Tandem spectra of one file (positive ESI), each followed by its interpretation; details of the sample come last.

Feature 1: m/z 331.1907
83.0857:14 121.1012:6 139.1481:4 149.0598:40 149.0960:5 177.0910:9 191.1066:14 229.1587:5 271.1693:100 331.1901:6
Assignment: Ion formula C20H27O4+; adduct and structure open. Estimated probability 1.00. RT 624 s.

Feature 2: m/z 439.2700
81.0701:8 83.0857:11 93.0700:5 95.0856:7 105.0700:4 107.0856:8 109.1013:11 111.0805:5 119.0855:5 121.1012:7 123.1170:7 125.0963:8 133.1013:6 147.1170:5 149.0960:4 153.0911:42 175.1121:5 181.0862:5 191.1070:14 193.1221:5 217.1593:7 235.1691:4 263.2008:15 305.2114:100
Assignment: Ion formula C24H39O7+; adduct and structure open. Estimated probability 0.95. RT 630 s.

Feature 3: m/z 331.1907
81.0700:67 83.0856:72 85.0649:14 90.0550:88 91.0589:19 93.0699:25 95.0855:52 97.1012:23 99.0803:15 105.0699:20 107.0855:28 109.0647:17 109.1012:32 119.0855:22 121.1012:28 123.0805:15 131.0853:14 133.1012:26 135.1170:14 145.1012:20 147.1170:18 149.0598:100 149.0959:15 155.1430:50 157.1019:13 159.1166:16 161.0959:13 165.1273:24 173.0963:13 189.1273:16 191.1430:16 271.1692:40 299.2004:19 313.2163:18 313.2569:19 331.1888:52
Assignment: Ion formula C20H27O4+; adduct and structure open. Estimated probability 0.98. RT 634 s.

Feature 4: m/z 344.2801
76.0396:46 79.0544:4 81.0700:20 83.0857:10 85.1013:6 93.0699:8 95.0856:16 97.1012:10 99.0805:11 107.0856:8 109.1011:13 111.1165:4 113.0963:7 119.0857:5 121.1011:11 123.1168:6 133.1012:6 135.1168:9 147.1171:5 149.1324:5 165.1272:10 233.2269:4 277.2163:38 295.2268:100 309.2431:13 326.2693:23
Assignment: Ion formula C19H38NO4+; adduct and structure open. Estimated probability 1.00. RT 640 s.

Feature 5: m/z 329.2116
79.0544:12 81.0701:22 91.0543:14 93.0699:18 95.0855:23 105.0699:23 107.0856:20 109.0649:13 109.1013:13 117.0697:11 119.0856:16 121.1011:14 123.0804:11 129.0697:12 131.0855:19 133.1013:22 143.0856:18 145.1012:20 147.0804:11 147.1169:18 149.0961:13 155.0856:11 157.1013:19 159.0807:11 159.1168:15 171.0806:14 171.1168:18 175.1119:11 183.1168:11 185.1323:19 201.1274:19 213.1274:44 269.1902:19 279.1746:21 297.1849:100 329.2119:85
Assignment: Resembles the [M+H]+ spectrum of 9-hydroxy-1,4a-dimethyl-7-propan-2-yl-2,3,4,9,10,10a-hexahydrophenanthrene-1-carboxylic acid (CC(C)c1ccc2c(c1)C(O)CC1C(C)(C(=O)O)CCCC21C, m/z 317.2111); the precursor differs by +C. Likely C21H28O3, observed as [M+H]+. Treat the relationship as a lead only. RT 640 s.

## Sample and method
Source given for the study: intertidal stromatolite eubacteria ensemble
Mass spectrometer: Q Exactive
Material: pool water (dissolved organic matter)
Extract: methanol (100%)
Site: S9
Setting: marine water
Method: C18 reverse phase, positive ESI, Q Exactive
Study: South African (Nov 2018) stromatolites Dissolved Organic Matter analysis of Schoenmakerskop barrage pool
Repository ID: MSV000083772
